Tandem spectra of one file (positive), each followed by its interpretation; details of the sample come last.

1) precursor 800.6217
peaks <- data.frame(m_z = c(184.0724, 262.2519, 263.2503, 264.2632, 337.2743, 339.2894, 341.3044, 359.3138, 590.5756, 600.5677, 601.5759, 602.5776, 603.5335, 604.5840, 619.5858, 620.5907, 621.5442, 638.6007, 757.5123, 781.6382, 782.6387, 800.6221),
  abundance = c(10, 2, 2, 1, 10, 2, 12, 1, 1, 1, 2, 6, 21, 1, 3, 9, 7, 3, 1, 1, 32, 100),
  annotation = c(NA, "C18H32N+", NA, NA, "C21H37O3+", "C21H39O3+", "C21H41O3+", NA, NA, NA, "C37H77O5+", "C44H74+•", "C39H71O4+", NA, NA, "C44H76O+•", "C39H73O5+", "C44H78O2+•", NA, NA, NA, "C45H86NO10+ precursor"))
-> [M+NH4]+ of MGDG 18:0_18:2, C45H82O10 (rule-based lipid annotation). It comes off at 440 s.

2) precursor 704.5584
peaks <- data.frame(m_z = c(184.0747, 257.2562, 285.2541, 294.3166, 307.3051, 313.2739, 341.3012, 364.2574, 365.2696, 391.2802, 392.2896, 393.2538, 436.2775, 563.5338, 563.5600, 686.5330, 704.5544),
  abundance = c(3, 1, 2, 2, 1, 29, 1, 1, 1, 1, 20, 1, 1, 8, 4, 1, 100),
  annotation = c("C12H10NO+", NA, NA, "C20H40N+", NA, "C19H37O3+", NA, NA, NA, NA, "C20H43NO4P+", NA, NA, NA, NA, NA, "C39H79NO7P+ precursor"))
-> Composition C39H79NO7P+; not identified further. Class: Glycerophospholipids. It comes off at 466 s.

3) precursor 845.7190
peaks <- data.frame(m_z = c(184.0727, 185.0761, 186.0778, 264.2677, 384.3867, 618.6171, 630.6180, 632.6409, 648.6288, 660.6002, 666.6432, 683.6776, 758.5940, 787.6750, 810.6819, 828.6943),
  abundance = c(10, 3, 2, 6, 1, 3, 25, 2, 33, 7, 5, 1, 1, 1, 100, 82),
  annotation = c("C9H12O4+•", NA, NA, "C18H34N+", NA, NA, NA, NA, "C42H82NO3+", NA, NA, NA, NA, NA, "C48H92NO8+", "C48H94NO9+"))
-> Likely formula C48H93NO9 ([M+NH4]+, ion C48H97N2O9+). Class: Sphingolipids. It comes off at 497 s.

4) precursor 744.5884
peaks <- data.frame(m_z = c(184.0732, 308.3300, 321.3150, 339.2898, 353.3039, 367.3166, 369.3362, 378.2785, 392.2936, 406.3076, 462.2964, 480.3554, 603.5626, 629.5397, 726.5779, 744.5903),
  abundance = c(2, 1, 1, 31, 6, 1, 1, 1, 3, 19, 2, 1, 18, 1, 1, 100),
  annotation = c("C5H15NO4P+", NA, NA, "C21H39O3+", "C22H41O3+", NA, NA, NA, NA, NA, "C23H45NO6P+", NA, NA, NA, "C42H81NO6P+", "C42H83NO7P+ precursor"))
-> Composition C42H83NO7P+; not identified further. Class: Glycerophospholipids. It comes off at 484 s.

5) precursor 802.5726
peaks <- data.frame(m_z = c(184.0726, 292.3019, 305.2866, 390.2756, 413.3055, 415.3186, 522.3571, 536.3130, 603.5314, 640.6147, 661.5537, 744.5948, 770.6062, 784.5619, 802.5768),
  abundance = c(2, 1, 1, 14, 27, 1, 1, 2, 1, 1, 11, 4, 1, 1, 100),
  annotation = c("C5H15NO4P+", NA, NA, "C20H41NO4P+", "C27H41O3+", "C27H43O3+", NA, "C29H47NO6P+", "C39H71O4+", NA, "C45H73O3+", NA, NA, "C47H79NO6P+", "C47H81NO7P+ precursor"))
-> Composition C47H81NO7P+; not identified further. Class: Glycerophospholipids. It comes off at 429 s.

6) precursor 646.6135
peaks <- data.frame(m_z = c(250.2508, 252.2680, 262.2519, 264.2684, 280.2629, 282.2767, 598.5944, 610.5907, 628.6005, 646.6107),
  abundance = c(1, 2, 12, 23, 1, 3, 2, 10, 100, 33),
  annotation = c(NA, NA, "C18H32N+", "C18H34N+", NA, NA, NA, "C42H76NO+", "C42H78NO2+", "C42H80NO3+ precursor"))
-> Composition C42H80NO3+; not identified further. Class: Sphingolipids. It comes off at 454 s.

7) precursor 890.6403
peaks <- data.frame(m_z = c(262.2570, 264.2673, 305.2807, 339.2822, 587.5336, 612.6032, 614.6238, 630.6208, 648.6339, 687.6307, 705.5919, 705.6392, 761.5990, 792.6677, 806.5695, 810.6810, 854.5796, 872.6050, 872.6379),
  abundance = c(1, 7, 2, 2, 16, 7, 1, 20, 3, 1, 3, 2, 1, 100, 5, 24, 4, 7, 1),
  annotation = c(NA, "C18H34N+", NA, NA, NA, NA, NA, "C42H80NO2+", NA, NA, NA, NA, NA, "C48H90NO7+", NA, "C48H92NO8+", NA, NA, NA))
-> Likely formula C48H91NO11S ([M+H]+, ion C48H92NO11S+). Class: Sphingolipids. It comes off at 408 s.

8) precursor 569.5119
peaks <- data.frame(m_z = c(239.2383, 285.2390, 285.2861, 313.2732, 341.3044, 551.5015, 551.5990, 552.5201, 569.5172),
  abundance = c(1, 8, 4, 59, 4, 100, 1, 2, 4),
  annotation = c(NA, NA, NA, "C19H37O3+", NA, "C35H67O4+", NA, NA, "C35H69O5+ precursor"))
-> Composition C35H69O5+; not identified further. It comes off at 427 s.

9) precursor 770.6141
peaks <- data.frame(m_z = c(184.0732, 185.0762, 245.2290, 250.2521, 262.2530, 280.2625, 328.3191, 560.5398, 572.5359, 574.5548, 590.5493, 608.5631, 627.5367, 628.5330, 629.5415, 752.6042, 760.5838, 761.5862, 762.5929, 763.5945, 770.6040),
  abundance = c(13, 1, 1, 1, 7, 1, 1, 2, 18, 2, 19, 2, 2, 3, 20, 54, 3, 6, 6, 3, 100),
  annotation = c("C9H12O4+•", NA, NA, NA, "C18H32N+", NA, NA, "C37H70NO2+", NA, NA, "C38H72NO3+", NA, NA, NA, NA, "C44H82NO8+", NA, NA, NA, NA, "C44H84NO9+ precursor"))
-> Likely formula C44H83NO9 ([M+H]+, ion C44H84NO9+). Class: Sphingolipids. It comes off at 410 s.

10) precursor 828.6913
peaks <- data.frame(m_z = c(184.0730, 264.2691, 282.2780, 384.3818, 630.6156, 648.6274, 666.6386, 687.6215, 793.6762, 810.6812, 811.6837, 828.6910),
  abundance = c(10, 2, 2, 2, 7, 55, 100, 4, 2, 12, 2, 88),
  annotation = c(NA, NA, NA, NA, "C42H80NO2+", "C42H82NO3+", "C42H84NO4+", NA, NA, "C48H92NO8+", NA, "C48H94NO9+ precursor"))
-> Likely formula C48H93NO9 ([M+H]+, ion C48H94NO9+). Class: Sphingolipids. It comes off at 485 s.

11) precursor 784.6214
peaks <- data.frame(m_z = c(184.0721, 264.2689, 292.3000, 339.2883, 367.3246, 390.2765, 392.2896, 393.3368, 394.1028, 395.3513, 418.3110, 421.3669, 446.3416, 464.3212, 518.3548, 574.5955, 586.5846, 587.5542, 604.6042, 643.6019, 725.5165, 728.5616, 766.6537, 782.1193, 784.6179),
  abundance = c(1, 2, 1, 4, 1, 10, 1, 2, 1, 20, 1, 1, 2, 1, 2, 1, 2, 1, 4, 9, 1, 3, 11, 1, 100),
  annotation = c("C5H15NO4P+", "C18H34N+", NA, "C21H39O3+", NA, NA, NA, "C25H45O3+", NA, "C25H47O3+", "C29H40NO+", "C27H49O3+", "C24H49NO4P+", NA, NA, NA, NA, NA, "C40H78NO2+", "C43H79O3+", NA, "C41H79NO7P+", NA, NA, "C45H87NO7P+ precursor"))
-> Composition C45H87NO7P+; not identified further. Class: Glycerophospholipids. It comes off at 497 s.

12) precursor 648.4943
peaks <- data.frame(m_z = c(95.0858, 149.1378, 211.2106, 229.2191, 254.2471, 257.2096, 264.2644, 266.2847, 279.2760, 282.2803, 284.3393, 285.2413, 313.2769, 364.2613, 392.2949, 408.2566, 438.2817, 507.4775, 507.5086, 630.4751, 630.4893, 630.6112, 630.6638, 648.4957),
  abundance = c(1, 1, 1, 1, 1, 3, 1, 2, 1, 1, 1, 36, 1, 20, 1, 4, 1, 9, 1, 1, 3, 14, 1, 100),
  annotation = c(NA, NA, NA, NA, NA, "C15H29O3+", NA, "C18H36N+", NA, NA, NA, "C17H33O3+", NA, "C18H39NO4P+", NA, NA, NA, "C33H63O3+", NA, NA, NA, NA, NA, "C35H71NO7P+ precursor"))
-> Likely formula C35H70NO7P ([M+H]+, ion C35H71NO7P+). Class: Glycerophospholipids. It comes off at 393 s.

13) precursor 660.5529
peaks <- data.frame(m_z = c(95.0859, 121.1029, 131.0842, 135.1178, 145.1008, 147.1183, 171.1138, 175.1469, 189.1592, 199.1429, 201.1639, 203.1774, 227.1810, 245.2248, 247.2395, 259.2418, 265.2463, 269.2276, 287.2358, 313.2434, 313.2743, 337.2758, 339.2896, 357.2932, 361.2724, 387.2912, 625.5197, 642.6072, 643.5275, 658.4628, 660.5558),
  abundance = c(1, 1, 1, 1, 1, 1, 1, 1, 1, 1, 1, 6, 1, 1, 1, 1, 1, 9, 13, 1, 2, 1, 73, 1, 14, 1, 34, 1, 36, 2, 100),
  annotation = c(NA, NA, NA, NA, NA, NA, NA, NA, NA, NA, NA, NA, NA, NA, NA, NA, NA, "C20H29+", "C20H31O+", NA, NA, NA, "C21H39O3+", NA, "C23H37O3+", NA, "C41H69O4+", NA, "C41H71O5+", NA, "C41H74NO5+ precursor"))
-> Composition C41H74NO5+; not identified further. It comes off at 461 s.

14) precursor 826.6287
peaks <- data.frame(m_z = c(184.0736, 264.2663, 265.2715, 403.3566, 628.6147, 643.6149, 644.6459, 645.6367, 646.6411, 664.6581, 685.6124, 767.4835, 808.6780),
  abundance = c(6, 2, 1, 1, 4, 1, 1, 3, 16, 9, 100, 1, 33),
  annotation = c("C5H15NO4P+", NA, NA, NA, NA, NA, NA, NA, NA, "C43H86NO3+", "C45H81O4+", NA, NA))
-> Composition C47H89NO8P+; not identified further. It comes off at 493 s.

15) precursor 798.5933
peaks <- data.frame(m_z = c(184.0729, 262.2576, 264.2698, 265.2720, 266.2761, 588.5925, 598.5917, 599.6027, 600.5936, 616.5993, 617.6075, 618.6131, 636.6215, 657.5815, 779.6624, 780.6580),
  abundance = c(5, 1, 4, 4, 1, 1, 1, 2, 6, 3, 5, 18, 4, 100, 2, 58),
  annotation = c("C5H15NO4P+", NA, "C18H34N+", NA, NA, NA, NA, NA, "C37H78NO4+", NA, NA, NA, NA, "C43H77O4+", NA, NA))
-> Lipid PE 40:3 (C45H84NO8P, [M+H]+); chains and positions are not fixed. It comes off at 462 s.

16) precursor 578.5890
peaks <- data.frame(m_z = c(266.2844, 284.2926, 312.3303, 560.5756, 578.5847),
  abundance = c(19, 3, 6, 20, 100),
  annotation = c("C18H36N+", NA, NA, "C38H74NO+", "C38H76NO2+ precursor"))
-> Composition C38H76NO2+; not identified further. It comes off at 489 s.
Chance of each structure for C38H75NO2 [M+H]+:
  N-[(E,2S,3R)-3-hydroxyoctadec-4-en-2-yl]icosanamide, CCCCCCCCCCCCCC=CC(O)C(C)NC(=O)CCCCCCCCCCCCCCCCCCC: 30%
  N-[(E,2R)-1-hydroxyoctadec-4-en-2-yl]icosanamide, CCCCCCCCCCCCCC=CCC(CO)NC(=O)CCCCCCCCCCCCCCCCCCC: 5%
  other: 65%

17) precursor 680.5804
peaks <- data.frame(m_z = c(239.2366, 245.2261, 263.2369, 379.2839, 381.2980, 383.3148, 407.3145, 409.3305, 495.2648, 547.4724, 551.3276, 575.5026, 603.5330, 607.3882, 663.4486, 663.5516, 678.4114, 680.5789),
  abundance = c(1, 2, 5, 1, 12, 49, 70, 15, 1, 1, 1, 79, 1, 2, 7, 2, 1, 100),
  annotation = c(NA, NA, "C18H31O+", NA, "C23H41O4+", "C23H43O4+", "C25H43O4+", "C25H45O4+", NA, NA, NA, "C37H67O4+", NA, NA, NA, NA, NA, "C41H78NO6+ precursor"))
-> Likely formula C41H74O6 ([M+NH4]+, ion C41H78NO6+). Class: Glycerolipids. It comes off at 512 s.

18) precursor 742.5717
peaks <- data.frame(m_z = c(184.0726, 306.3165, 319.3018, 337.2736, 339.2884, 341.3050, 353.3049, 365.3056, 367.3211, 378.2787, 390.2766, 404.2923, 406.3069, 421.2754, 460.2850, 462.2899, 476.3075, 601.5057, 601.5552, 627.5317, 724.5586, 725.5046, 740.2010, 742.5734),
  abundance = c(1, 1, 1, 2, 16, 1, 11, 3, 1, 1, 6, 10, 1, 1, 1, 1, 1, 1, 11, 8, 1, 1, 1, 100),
  annotation = c("C5H15NO4P+", NA, NA, "C21H37O3+", "C21H39O3+", "C21H41O3+", "C22H41O3+", "C23H41O3+", "C23H43O3+", "C26H36NO+", NA, NA, "C21H45NO4P+", NA, NA, NA, NA, NA, "C40H73O3+", "C41H71O4+", "C42H79NO6P+", NA, NA, "C42H81NO7P+ precursor"))
-> Composition C42H81NO7P+; not identified further. Class: Glycerophospholipids. It comes off at 459 s.

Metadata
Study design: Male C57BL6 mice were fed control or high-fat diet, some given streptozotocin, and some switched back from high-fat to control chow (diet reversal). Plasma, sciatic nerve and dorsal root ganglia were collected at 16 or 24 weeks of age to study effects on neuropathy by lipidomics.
Sample: run type: pooled QC
Project: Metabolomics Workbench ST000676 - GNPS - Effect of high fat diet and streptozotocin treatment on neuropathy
